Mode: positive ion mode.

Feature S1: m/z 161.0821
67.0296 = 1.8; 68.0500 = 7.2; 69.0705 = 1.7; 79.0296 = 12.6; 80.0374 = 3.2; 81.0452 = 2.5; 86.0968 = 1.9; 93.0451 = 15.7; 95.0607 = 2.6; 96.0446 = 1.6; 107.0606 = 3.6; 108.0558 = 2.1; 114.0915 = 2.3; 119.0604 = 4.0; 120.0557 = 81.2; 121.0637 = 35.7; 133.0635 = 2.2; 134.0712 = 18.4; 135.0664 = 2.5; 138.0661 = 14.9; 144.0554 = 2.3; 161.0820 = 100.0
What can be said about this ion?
Composition C8H9N4+; not identified further. RT 655 s.
Annotated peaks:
  161.0820 = precursor
  134.0712 = C7H8N3+ (loss of HCN)
  121.0637 = C6H7N3+•
  120.0557 = C6H6N3+ (loss of C2H3N)
  119.0604 = C7H7N2+ (loss of CH2N2)
  107.0606 = C6H7N2+ (loss of C2H2N2)
  93.0451 = C5H5N2+ (loss of C3H4N2)
  79.0296 = C4H3N2+ (loss of C4H6N2)
  68.0500 = C4H6N+ (loss of C4H3N3)

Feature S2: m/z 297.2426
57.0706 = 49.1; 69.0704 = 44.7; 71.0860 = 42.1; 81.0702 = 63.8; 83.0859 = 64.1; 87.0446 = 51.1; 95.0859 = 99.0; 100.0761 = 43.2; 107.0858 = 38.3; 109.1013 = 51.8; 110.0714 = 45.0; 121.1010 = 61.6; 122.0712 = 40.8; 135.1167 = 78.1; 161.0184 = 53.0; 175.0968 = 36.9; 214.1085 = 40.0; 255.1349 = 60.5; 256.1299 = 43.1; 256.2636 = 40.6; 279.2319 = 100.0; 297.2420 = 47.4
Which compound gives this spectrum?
Composition C18H33O3+; not identified further. RT 666 s.
Annotated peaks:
  297.2420 = precursor
  279.2319 = C18H31O2+ (loss of H2O)
  135.1167 = C10H15+ (loss of C8H18O3)
  121.1010 = C9H13+ (loss of C9H20O3)
  109.1013 = C8H13+ (loss of C10H20O3)
  107.0858 = C8H11+ (loss of C10H22O3)
  95.0859 = C7H11+
  87.0446 = C4H7O2+
  83.0859 = C6H11+
  81.0702 = C6H9+
  71.0860 = C5H11+
  69.0704 = C5H9+
  57.0706 = C4H9+

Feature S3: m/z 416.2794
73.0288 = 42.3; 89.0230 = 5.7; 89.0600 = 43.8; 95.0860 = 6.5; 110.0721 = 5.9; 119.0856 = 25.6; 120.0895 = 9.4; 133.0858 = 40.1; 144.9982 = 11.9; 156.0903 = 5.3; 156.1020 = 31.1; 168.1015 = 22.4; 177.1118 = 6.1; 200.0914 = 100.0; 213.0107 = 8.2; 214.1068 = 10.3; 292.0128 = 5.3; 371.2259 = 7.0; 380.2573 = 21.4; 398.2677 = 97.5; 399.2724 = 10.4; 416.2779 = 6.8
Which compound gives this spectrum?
Ion C25H38NO4+, likely [M+H]+ of C25H37NO4; structure open. RT 716 s.
Annotated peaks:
  416.2779 = precursor
  214.1068 = C10H16NO4+
  200.0914 = C9H14NO4+
  168.1015 = C9H14NO2+
  156.1020 = C8H14NO2+
  119.0856 = C9H11+
  95.0860 = C7H11+
  89.0230 = C3H5O3+
  73.0288 = C3H5O2+
Candidates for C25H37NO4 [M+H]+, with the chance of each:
  0.27 CC1CC(C)C2C(C=CC(C3(C)OC3C)C2C(=O)C2=C(O)C(C(C)C)N(C)C2=O)C1
  0.73 none of these

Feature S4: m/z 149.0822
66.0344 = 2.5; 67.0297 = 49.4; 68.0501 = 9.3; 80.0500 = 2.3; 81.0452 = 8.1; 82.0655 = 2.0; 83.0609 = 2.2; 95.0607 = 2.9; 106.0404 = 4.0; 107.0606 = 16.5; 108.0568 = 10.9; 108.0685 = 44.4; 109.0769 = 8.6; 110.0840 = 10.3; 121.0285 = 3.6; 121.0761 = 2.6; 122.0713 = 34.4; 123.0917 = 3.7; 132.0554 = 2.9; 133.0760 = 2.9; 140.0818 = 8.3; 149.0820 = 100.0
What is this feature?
Composition C7H9N4+; not identified further. RT 638 s.
Annotated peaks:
  149.0820 = precursor
  132.0554 = C7H6N3+ (loss of NH3)
  122.0713 = C6H8N3+ (loss of HCN)
  109.0769 = C6H9N2+ (loss of CN2)
  108.0685 = C6H8N2+•
  108.0568 = C5H6N3+ (loss of C2H3N)
  107.0606 = C6H7N2+ (loss of CH2N2)
  106.0404 = C5H4N3+ (loss of C2H5N)
  95.0607 = C5H7N2+ (loss of C2H2N2)
  83.0609 = C4H7N2+ (loss of C3H2N2)
  82.0655 = C5H8N+ (loss of C2HN3)
  81.0452 = C4H5N2+ (loss of C3H4N2)
  80.0500 = C5H6N+ (loss of C2H3N3)
  68.0501 = C4H6N+ (loss of C3H3N3)
  67.0297 = C3H3N2+ (loss of C4H6N2)
  66.0344 = C4H4N+ (loss of C3H5N3)

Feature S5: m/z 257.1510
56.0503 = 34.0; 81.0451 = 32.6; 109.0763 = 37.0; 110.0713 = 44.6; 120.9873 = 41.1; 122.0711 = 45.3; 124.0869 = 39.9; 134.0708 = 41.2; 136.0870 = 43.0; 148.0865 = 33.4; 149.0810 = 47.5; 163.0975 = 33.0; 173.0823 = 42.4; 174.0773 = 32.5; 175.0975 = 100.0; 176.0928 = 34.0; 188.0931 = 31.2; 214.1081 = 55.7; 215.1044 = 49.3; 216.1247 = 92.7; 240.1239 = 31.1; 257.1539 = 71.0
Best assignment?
Composition C13H17N6+; not identified further. Another ion of the same compound would help confirm this. RT 672 s.
Annotated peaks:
  257.1539 = precursor
  240.1239 = C13H14N5+ (loss of NH3)
  216.1247 = C11H14N5+ (loss of C2H3N)
  215.1044 = C10H11N6+ (loss of C3H6)
  214.1081 = C11H12N5+ (loss of C2H5N)
  188.0931 = C9H10N5+ (loss of C4H7N)
  176.0928 = C8H10N5+ (loss of C5H7N)
  175.0975 = C9H11N4+ (loss of C4H6N2)
  174.0773 = C8H8N5+ (loss of C5H9N)
  173.0823 = C9H9N4+ (loss of C4H8N2)
  163.0975 = C8H11N4+ (loss of C5H6N2)
  148.0865 = C8H10N3+ (loss of C5H7N3)
  136.0870 = C7H10N3+ (loss of C6H7N3)
  134.0708 = C7H8N3+ (loss of C6H9N3)
  124.0869 = C6H10N3+ (loss of C7H7N3)
  122.0711 = C6H8N3+ (loss of C7H9N3)
  110.0713 = C5H8N3+ (loss of C8H9N3)
  109.0763 = C6H9N2+ (loss of C7H8N4)
  81.0451 = C4H5N2+ (loss of C9H12N4)
  56.0503 = C3H6N+

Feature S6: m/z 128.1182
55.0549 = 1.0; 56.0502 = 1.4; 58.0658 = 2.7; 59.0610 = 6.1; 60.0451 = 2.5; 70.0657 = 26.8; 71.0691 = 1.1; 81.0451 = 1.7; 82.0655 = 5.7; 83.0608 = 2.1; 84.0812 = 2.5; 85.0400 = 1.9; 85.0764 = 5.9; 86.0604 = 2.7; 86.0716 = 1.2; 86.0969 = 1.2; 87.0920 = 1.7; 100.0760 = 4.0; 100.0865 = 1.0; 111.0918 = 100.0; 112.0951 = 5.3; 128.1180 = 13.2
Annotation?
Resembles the [M+H]+ spectrum of 1-Methylhistamine (Cn1cnc(CCN)c1, m/z 126.1026); the precursor differs by +H2. Formula C6H13N3, [M+H]+. Treat the relationship as a lead only. RT 652 s.
Annotated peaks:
  128.1180 = precursor
  111.0918 = C6H11N2+ (loss of NH3)
  84.0812 = C5H10N+ (loss of CH4N2)
  83.0608 = C4H7N2+ (loss of C2H7N)
  82.0655 = C5H8N+ (loss of CH6N2)
  70.0657 = C4H8N+ (loss of C2H6N2)
  58.0658 = C3H8N+ (loss of C3H6N2)
  56.0502 = C3H6N+ (loss of C3H8N2)
  55.0549 = C4H7+ (loss of C2H7N3)

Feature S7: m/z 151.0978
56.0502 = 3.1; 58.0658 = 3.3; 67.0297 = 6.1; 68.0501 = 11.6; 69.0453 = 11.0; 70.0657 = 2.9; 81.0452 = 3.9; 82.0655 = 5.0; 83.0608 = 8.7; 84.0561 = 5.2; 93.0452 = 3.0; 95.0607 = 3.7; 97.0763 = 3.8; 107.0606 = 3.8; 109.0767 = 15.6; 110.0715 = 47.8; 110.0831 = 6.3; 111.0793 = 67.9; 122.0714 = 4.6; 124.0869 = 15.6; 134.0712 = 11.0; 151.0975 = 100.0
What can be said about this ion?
Composition C7H11N4+; not identified further. RT 637 s.
Annotated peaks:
  151.0975 = precursor
  134.0712 = C7H8N3+ (loss of NH3)
  124.0869 = C6H10N3+ (loss of HCN)
  122.0714 = C6H8N3+ (loss of CH3N)
  110.0715 = C5H8N3+ (loss of C2H3N)
  109.0767 = C6H9N2+ (loss of CH2N2)
  107.0606 = C6H7N2+ (loss of CH4N2)
  97.0763 = C5H9N2+ (loss of C2H2N2)
  95.0607 = C5H7N2+ (loss of C2H4N2)
  93.0452 = C5H5N2+ (loss of C2H6N2)
  84.0561 = C3H6N3+ (loss of C4H5N)
  83.0608 = C4H7N2+ (loss of C3H4N2)
  82.0655 = C5H8N+ (loss of C2H3N3)
  81.0452 = C4H5N2+ (loss of C3H6N2)
  70.0657 = C4H8N+ (loss of C3H3N3)
  69.0453 = C3H5N2+ (loss of C4H6N2)
  68.0501 = C4H6N+ (loss of C3H5N3)
  67.0297 = C3H3N2+ (loss of C4H8N2)
  58.0658 = C3H8N+ (loss of C4H3N3)
  56.0502 = C3H6N+ (loss of C4H5N3)

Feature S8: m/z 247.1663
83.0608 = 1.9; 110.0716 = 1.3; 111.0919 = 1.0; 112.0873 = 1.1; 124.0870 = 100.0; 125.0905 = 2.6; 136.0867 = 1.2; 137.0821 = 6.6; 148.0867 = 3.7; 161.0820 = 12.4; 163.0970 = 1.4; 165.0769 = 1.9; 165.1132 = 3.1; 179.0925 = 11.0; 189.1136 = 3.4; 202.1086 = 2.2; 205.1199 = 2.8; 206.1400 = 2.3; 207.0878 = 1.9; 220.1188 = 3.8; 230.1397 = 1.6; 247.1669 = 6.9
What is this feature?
Composition C12H19N6+; not identified further. RT 707 s.
Annotated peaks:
  247.1669 = precursor
  161.0820 = C8H9N4+ (loss of C4H10N2)
  137.0821 = C6H9N4+ (loss of C6H10N2)
  124.0870 = C6H10N3+ (loss of C6H9N3)

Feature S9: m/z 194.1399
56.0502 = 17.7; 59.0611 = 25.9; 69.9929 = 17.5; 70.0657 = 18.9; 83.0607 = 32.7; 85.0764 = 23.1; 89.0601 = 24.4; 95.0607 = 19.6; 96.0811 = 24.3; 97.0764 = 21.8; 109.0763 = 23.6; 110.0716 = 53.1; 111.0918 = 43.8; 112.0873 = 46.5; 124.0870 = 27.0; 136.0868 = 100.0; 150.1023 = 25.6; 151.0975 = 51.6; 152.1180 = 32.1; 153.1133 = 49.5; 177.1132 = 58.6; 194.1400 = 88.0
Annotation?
Best ion formula, uncertain: C9H16N5+. RT 674 s.
Annotated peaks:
  194.1400 = precursor
  153.1133 = C7H13N4+ (loss of C2H3N)
  152.1180 = C8H14N3+ (loss of CH2N2)
  151.0975 = C7H11N4+ (loss of C2H5N)
  150.1023 = C8H12N3+ (loss of CH4N2)
  136.0868 = C7H10N3+ (loss of C2H6N2)
  124.0870 = C6H10N3+ (loss of C3H6N2)
  112.0873 = C5H10N3+ (loss of C4H6N2)
  111.0918 = C6H11N2+ (loss of C3H5N3)
  110.0716 = C5H8N3+ (loss of C4H8N2)
  109.0763 = C6H9N2+ (loss of C3H7N3)
  97.0764 = C5H9N2+ (loss of C4H7N3)
  96.0811 = C6H10N+ (loss of C3H6N4)
  95.0607 = C5H7N2+ (loss of C4H9N3)
  85.0764 = C4H9N2+ (loss of C5H7N3)
  83.0607 = C4H7N2+ (loss of C5H9N3)
  70.0657 = C4H8N+ (loss of C5H8N4)
  59.0611 = C2H7N2+ (loss of C7H9N3)
  56.0502 = C3H6N+ (loss of C6H10N4)

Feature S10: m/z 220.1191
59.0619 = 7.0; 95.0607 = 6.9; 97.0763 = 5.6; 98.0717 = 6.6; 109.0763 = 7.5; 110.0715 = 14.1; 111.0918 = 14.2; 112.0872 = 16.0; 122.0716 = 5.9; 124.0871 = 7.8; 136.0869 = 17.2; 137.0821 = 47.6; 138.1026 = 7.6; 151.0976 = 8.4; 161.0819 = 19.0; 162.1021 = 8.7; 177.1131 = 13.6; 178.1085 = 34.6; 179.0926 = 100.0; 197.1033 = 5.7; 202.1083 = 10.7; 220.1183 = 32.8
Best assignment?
Best ion formula, uncertain: C10H14N5O+. RT 700 s.
Annotated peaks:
  220.1183 = precursor
  202.1083 = C10H12N5+ (loss of H2O)
  179.0926 = C8H11N4O+ (loss of C2H3N)
  178.1085 = C8H12N5+ (loss of C2H2O)
  162.1021 = C9H12N3+ (loss of CH2N2O)
  161.0819 = C8H9N4+ (loss of C2H5NO)
  151.0976 = C7H11N4+ (loss of C3H3NO)
  138.1026 = C7H12N3+ (loss of C3H2N2O)
  137.0821 = C6H9N4+ (loss of C4H5NO)
  136.0869 = C7H10N3+ (loss of C3H4N2O)
  124.0871 = C6H10N3+ (loss of C4H4N2O)
  122.0716 = C6H8N3+ (loss of C4H6N2O)
  112.0872 = C5H10N3+ (loss of C5H4N2O)
  111.0918 = C6H11N2+ (loss of C4H3N3O)
  110.0715 = C5H8N3+ (loss of C5H6N2O)
  109.0763 = C6H9N2+ (loss of C4H5N3O)
  98.0717 = C4H8N3+ (loss of C6H6N2O)
  97.0763 = C5H9N2+ (loss of C5H5N3O)
  95.0607 = C5H7N2+ (loss of C5H7N3O)

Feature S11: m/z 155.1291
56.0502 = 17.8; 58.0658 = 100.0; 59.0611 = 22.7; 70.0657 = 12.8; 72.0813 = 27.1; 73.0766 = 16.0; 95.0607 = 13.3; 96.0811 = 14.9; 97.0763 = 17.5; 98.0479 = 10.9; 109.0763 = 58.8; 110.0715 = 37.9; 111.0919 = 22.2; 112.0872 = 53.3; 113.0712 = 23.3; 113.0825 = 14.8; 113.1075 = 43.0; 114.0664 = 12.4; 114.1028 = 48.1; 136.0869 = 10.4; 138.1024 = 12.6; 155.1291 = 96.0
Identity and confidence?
Composition C7H15N4+; not identified further. RT 723 s.
Annotated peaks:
  155.1291 = precursor
  138.1024 = C7H12N3+ (loss of NH3)
  114.1028 = C5H12N3+ (loss of C2H3N)
  113.1075 = C6H13N2+ (loss of CH2N2)
  113.0825 = C4H9N4+ (loss of C3H6)
  112.0872 = C5H10N3+ (loss of C2H5N)
  111.0919 = C6H11N2+ (loss of CH4N2)
  110.0715 = C5H8N3+ (loss of C2H7N)
  109.0763 = C6H9N2+ (loss of CH6N2)
  97.0763 = C5H9N2+ (loss of C2H6N2)
  96.0811 = C6H10N+ (loss of CH5N3)
  95.0607 = C5H7N2+ (loss of C2H8N2)
  73.0766 = C3H9N2+ (loss of C4H6N2)
  72.0813 = C4H10N+ (loss of C3H5N3)
  70.0657 = C4H8N+ (loss of C3H7N3)
  59.0611 = C2H7N2+ (loss of C5H8N2)
  58.0658 = C3H8N+ (loss of C4H7N3)
  56.0502 = C3H6N+ (loss of C4H9N3)

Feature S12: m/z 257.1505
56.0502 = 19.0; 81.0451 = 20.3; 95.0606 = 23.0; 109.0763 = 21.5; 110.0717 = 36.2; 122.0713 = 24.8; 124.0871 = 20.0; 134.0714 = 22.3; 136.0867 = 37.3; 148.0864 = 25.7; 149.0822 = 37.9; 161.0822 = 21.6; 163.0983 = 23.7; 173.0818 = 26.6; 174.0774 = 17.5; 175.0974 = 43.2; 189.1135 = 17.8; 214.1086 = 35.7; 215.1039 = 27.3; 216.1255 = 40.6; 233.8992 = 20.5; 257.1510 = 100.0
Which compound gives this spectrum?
Composition C13H17N6+; not identified further. Another ion of the same compound would help confirm this. RT 634 s.
Annotated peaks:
  257.1510 = precursor
  216.1255 = C11H14N5+ (loss of C2H3N)
  215.1039 = C10H11N6+ (loss of C3H6)
  214.1086 = C11H12N5+ (loss of C2H5N)
  189.1135 = C10H13N4+ (loss of C3H4N2)
  175.0974 = C9H11N4+ (loss of C4H6N2)
  174.0774 = C8H8N5+ (loss of C5H9N)
  173.0818 = C9H9N4+ (loss of C4H8N2)
  163.0983 = C8H11N4+ (loss of C5H6N2)
  161.0822 = C8H9N4+ (loss of C5H8N2)
  149.0822 = C7H9N4+ (loss of C6H8N2)
  148.0864 = C8H10N3+ (loss of C5H7N3)
  136.0867 = C7H10N3+ (loss of C6H7N3)
  134.0714 = C7H8N3+ (loss of C6H9N3)
  124.0871 = C6H10N3+ (loss of C7H7N3)
  122.0713 = C6H8N3+ (loss of C7H9N3)
  110.0717 = C5H8N3+ (loss of C8H9N3)
  109.0763 = C6H9N2+ (loss of C7H8N4)
  95.0606 = C5H7N2+ (loss of C8H10N4)
  81.0451 = C4H5N2+ (loss of C9H12N4)
  56.0502 = C3H6N+

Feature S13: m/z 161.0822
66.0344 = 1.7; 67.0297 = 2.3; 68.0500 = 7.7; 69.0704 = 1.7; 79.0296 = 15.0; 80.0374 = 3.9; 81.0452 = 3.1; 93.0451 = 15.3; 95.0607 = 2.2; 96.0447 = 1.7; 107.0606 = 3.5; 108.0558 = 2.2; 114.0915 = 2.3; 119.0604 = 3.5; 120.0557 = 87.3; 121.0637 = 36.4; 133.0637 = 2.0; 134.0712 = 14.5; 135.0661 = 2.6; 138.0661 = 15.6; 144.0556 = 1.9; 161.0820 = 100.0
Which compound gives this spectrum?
Composition C8H9N4+; not identified further. RT 692 s.
Annotated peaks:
  161.0820 = precursor
  134.0712 = C7H8N3+ (loss of HCN)
  121.0637 = C6H7N3+•
  120.0557 = C6H6N3+ (loss of C2H3N)
  119.0604 = C7H7N2+ (loss of CH2N2)
  107.0606 = C6H7N2+ (loss of C2H2N2)
  93.0451 = C5H5N2+ (loss of C3H4N2)
  79.0296 = C4H3N2+ (loss of C4H6N2)
  68.0500 = C4H6N+ (loss of C4H3N3)

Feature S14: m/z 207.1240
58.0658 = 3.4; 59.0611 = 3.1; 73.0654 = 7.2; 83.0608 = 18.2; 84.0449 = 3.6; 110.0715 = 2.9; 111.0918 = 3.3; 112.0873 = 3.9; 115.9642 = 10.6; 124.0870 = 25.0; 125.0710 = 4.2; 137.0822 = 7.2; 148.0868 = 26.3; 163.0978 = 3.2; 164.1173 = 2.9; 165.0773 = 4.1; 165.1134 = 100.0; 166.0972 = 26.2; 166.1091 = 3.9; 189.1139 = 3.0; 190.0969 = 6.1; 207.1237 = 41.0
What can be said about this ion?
Composition C10H15N4O+; not identified further. RT 721 s.
Annotated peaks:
  207.1237 = precursor
  190.0969 = C10H12N3O+ (loss of NH3)
  166.0972 = C8H12N3O+ (loss of C2H3N)
  165.1134 = C8H13N4+ (loss of C2H2O)
  165.0773 = C7H9N4O+ (loss of C3H6)
  148.0868 = C8H10N3+ (loss of C2H5NO)
  137.0822 = C6H9N4+ (loss of C4H6O)
  125.0710 = C6H9N2O+ (loss of C4H6N2)
  124.0870 = C6H10N3+ (loss of C4H5NO)
  83.0608 = C4H7N2+ (loss of C6H8N2O)
  73.0654 = C4H9O+ (loss of C6H6N4)

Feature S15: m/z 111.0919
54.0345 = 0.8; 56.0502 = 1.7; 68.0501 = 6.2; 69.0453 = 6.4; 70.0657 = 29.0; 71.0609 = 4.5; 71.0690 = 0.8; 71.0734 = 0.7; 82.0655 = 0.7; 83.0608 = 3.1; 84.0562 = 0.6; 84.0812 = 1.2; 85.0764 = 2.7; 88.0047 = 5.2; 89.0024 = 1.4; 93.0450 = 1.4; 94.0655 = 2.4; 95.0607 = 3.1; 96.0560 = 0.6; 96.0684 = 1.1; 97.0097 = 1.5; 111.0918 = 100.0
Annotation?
Composition C6H11N2+; not identified further. RT 636 s.
Annotated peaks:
  111.0918 = precursor
  95.0607 = C5H7N2+ (loss of CH4)
  94.0655 = C6H8N+ (loss of NH3)
  85.0764 = C4H9N2+ (loss of C2H2)
  84.0812 = C5H10N+ (loss of HCN)
  83.0608 = C4H7N2+ (loss of C2H4)
  71.0609 = C3H7N2+ (loss of C3H4)
  70.0657 = C4H8N+ (loss of C2H3N)
  69.0453 = C3H5N2+ (loss of C3H6)
  68.0501 = C4H6N+ (loss of C2H5N)
  56.0502 = C3H6N+ (loss of C3H5N)

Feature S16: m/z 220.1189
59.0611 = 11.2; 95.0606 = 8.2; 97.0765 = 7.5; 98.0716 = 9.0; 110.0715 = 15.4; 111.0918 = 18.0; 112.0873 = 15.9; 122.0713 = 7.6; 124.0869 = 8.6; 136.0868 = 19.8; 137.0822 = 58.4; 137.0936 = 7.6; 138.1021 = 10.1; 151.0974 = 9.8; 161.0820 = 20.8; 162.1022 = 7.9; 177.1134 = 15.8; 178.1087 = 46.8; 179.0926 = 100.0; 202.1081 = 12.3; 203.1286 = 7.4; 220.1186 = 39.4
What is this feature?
Best ion formula, uncertain: C10H14N5O+. RT 678 s.
Annotated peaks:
  220.1186 = precursor
  179.0926 = C8H11N4O+ (loss of C2H3N)
  178.1087 = C8H12N5+ (loss of C2H2O)
  162.1022 = C9H12N3+ (loss of CH2N2O)
  161.0820 = C8H9N4+ (loss of C2H5NO)
  151.0974 = C7H11N4+ (loss of C3H3NO)
  138.1021 = C7H12N3+ (loss of C3H2N2O)
  137.0822 = C6H9N4+ (loss of C4H5NO)
  136.0868 = C7H10N3+ (loss of C3H4N2O)
  124.0869 = C6H10N3+ (loss of C4H4N2O)
  122.0713 = C6H8N3+ (loss of C4H6N2O)
  112.0873 = C5H10N3+ (loss of C5H4N2O)
  111.0918 = C6H11N2+ (loss of C4H3N3O)
  110.0715 = C5H8N3+ (loss of C5H6N2O)
  98.0716 = C4H8N3+ (loss of C6H6N2O)
  97.0765 = C5H9N2+ (loss of C5H5N3O)
  95.0606 = C5H7N2+ (loss of C5H7N3O)
  59.0611 = C2H7N2+ (loss of C8H7N3O)

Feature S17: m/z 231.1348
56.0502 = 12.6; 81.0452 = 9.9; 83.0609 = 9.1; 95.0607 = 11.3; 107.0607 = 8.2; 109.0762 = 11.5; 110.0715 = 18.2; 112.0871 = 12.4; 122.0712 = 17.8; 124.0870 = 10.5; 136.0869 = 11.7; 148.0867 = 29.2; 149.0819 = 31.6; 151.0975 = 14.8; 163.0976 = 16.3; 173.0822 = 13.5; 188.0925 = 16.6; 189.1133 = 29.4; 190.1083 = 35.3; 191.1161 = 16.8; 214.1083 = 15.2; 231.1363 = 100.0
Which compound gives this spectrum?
Composition C11H15N6+; not identified further. Another ion of the same compound would help confirm this. RT 654 s.
Annotated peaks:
  231.1363 = precursor
  214.1083 = C11H12N5+ (loss of NH3)
  191.1161 = C9H13N5+•
  190.1083 = C9H12N5+ (loss of C2H3N)
  189.1133 = C10H13N4+ (loss of CH2N2)
  188.0925 = C9H10N5+ (loss of C2H5N)
  173.0822 = C9H9N4+ (loss of C2H6N2)
  163.0976 = C8H11N4+ (loss of C3H4N2)
  151.0975 = C7H11N4+ (loss of C4H4N2)
  149.0819 = C7H9N4+ (loss of C4H6N2)
  148.0867 = C8H10N3+ (loss of C3H5N3)
  136.0869 = C7H10N3+ (loss of C4H5N3)
  124.0870 = C6H10N3+ (loss of C5H5N3)
  122.0712 = C6H8N3+ (loss of C5H7N3)
  112.0871 = C5H10N3+ (loss of C6H5N3)
  110.0715 = C5H8N3+ (loss of C6H7N3)
  109.0762 = C6H9N2+ (loss of C5H6N4)
  107.0607 = C6H7N2+ (loss of C5H8N4)
  95.0607 = C5H7N2+ (loss of C6H8N4)
  83.0609 = C4H7N2+ (loss of C7H8N4)
  81.0452 = C4H5N2+ (loss of C7H10N4)
  56.0502 = C3H6N+ (loss of C8H9N5)

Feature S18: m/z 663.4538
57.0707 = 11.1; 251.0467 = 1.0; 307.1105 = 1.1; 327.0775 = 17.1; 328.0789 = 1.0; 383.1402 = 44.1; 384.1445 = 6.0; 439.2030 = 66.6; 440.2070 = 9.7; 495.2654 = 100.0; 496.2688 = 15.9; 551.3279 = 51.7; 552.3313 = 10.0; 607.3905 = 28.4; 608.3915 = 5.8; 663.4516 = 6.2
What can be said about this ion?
Level 2: Tris(2,4-di-tert-butylphenyl)phosphate | C42H63O4P | [M+H]+ | CC(C)(C)c1ccc(OP(=O)(Oc2ccc(C(C)(C)C)cc2C(C)(C)C)Oc2ccc(C(C)(C)C)cc2C(C)(C)C)c(C(C)(C)C)c1 A positional isomer or stereoisomer could give the same spectrum. Belongs to Organic phosphoric acids and derivatives. RT 679 s.
Annotated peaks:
  663.4516 = precursor
  607.3905 = C38H56O4P+ (loss of C4H8)
  551.3279 = C34H48O4P+ (loss of C8H16)
  495.2654 = C30H40O4P+ (loss of C12H24)
  439.2030 = C26H32O4P+

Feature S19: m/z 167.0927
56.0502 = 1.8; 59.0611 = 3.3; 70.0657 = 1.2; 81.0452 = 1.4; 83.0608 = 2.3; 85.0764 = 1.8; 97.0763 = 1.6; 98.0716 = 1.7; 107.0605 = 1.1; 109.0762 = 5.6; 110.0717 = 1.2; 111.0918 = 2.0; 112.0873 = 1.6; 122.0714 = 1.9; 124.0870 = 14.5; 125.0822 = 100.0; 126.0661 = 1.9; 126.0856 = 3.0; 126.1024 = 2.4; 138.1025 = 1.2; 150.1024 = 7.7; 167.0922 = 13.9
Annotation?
Ion C7H11N4O+, likely [M+H]+ of C7H10N4O; structure open. Likely class: Organonitrogen compounds. RT 650 s.
Annotated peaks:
  167.0922 = precursor
  125.0822 = C5H9N4+ (loss of C2H2O)
  124.0870 = C6H10N3+ (loss of HNCO)
  109.0762 = C6H9N2+ (loss of CH2N2O)
Candidates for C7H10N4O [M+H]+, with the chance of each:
  0.06 CC(=O)Nc1nc(C)nc(C)n1 (in silico)
  0.05 CC(=O)Nc1nnc(C)c(C)n1 (in silico)
  0.04 N-[6-(methylamino)pyrimidin-4-yl]acetamide, CNc1cc(NC(C)=O)ncn1
  0.85 none of these

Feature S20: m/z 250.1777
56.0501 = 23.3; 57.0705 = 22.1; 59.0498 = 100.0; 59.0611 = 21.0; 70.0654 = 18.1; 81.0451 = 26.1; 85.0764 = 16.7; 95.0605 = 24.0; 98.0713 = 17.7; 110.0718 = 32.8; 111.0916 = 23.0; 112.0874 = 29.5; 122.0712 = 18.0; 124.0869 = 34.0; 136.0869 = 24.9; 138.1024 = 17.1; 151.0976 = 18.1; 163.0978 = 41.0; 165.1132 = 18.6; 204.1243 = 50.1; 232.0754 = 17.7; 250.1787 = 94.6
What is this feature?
Composition C13H25NNaO2+; not identified further. Another ion of the same compound would help confirm this. RT 658 s.
Annotated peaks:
  250.1787 = precursor
  70.0654 = C4H8N+ (loss of C9H17NaO2)
  59.0498 = C3H7O+ (loss of C10H18NNaO)
  57.0705 = C4H9+ (loss of C9H16NNaO2)
  56.0501 = C3H6N+ (loss of C10H19NaO2)

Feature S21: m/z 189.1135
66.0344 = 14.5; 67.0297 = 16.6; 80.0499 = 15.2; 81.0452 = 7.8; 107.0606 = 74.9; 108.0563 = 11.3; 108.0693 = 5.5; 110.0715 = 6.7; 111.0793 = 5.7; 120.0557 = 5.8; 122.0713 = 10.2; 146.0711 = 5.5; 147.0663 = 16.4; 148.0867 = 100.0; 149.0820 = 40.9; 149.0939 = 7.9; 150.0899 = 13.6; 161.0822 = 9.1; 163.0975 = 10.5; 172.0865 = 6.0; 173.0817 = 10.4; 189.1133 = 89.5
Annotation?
Composition C10H13N4+; not identified further. RT 710 s.
Annotated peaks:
  189.1133 = precursor
  173.0817 = C9H9N4+ (loss of CH4)
  172.0865 = C10H10N3+ (loss of NH3)
  163.0975 = C8H11N4+ (loss of C2H2)
  161.0822 = C8H9N4+ (loss of C2H4)
  150.0899 = C7H10N4+•
  149.0820 = C7H9N4+ (loss of C3H4)
  148.0867 = C8H10N3+ (loss of C2H3N)
  147.0663 = C7H7N4+ (loss of C3H6)
  146.0711 = C8H8N3+ (loss of C2H5N)
  122.0713 = C6H8N3+ (loss of C4H5N)
  120.0557 = C6H6N3+ (loss of C4H7N)
  110.0715 = C5H8N3+ (loss of C5H5N)
  108.0563 = C5H6N3+ (loss of C5H7N)
  107.0606 = C6H7N2+ (loss of C4H6N2)
  81.0452 = C4H5N2+ (loss of C6H8N2)
  80.0499 = C5H6N+ (loss of C5H7N3)
  67.0297 = C3H3N2+ (loss of C7H10N2)
  66.0344 = C4H4N+ (loss of C6H9N3)

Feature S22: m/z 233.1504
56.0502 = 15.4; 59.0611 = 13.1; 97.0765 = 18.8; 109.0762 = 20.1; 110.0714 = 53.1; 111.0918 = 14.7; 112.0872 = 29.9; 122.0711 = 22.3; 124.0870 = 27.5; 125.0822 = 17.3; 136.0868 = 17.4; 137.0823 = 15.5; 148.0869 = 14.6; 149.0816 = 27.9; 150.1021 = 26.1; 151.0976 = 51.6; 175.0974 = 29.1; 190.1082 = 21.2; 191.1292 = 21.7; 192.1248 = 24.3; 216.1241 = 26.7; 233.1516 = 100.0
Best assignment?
Composition C11H17N6+; not identified further. Another ion of the same compound would help confirm this. RT 697 s.
Annotated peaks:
  233.1516 = precursor
  216.1241 = C11H14N5+ (loss of NH3)
  192.1248 = C9H14N5+ (loss of C2H3N)
  191.1292 = C10H15N4+ (loss of CH2N2)
  190.1082 = C9H12N5+ (loss of C2H5N)
  175.0974 = C9H11N4+ (loss of C2H6N2)
  151.0976 = C7H11N4+ (loss of C4H6N2)
  150.1021 = C8H12N3+ (loss of C3H5N3)
  149.0816 = C7H9N4+ (loss of C4H8N2)
  148.0869 = C8H10N3+ (loss of C3H7N3)
  137.0823 = C6H9N4+ (loss of C5H8N2)
  136.0868 = C7H10N3+ (loss of C4H7N3)
  125.0822 = C5H9N4+ (loss of C6H8N2)
  124.0870 = C6H10N3+ (loss of C5H7N3)
  122.0711 = C6H8N3+ (loss of C5H9N3)
  112.0872 = C5H10N3+ (loss of C6H7N3)
  111.0918 = C6H11N2+ (loss of C5H6N4)
  110.0714 = C5H8N3+ (loss of C6H9N3)
  109.0762 = C6H9N2+ (loss of C5H8N4)
  97.0765 = C5H9N2+ (loss of C6H8N4)
  59.0611 = C2H7N2+ (loss of C9H10N4)
  56.0502 = C3H6N+ (loss of C8H11N5)

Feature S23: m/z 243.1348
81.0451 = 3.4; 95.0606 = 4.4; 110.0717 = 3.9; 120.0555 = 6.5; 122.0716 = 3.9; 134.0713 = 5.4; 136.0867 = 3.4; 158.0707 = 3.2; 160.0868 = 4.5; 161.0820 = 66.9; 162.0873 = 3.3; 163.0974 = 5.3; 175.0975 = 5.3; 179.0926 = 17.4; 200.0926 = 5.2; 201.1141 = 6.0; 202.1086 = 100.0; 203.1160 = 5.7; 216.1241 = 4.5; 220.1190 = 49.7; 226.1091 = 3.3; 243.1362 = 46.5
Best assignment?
Composition C12H15N6+; not identified further. Another ion of the same compound would help confirm this. RT 641 s.
Annotated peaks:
  243.1362 = precursor
  216.1241 = C11H14N5+ (loss of HCN)
  202.1086 = C10H12N5+ (loss of C2H3N)
  201.1141 = C11H13N4+ (loss of CH2N2)
  200.0926 = C10H10N5+ (loss of C2H5N)
  175.0975 = C9H11N4+ (loss of C3H4N2)
  163.0974 = C8H11N4+ (loss of C4H4N2)
  161.0820 = C8H9N4+ (loss of C4H6N2)
  160.0868 = C9H10N3+ (loss of C3H5N3)
  134.0713 = C7H8N3+ (loss of C5H7N3)
  120.0555 = C6H6N3+ (loss of C6H9N3)
  95.0606 = C5H7N2+ (loss of C7H8N4)

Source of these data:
Mass spectrometer: Q Exactive
Run type: standard
Method: C18 positive ESI Q Exactive Plus
Title: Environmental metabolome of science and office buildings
Keywords: built environment
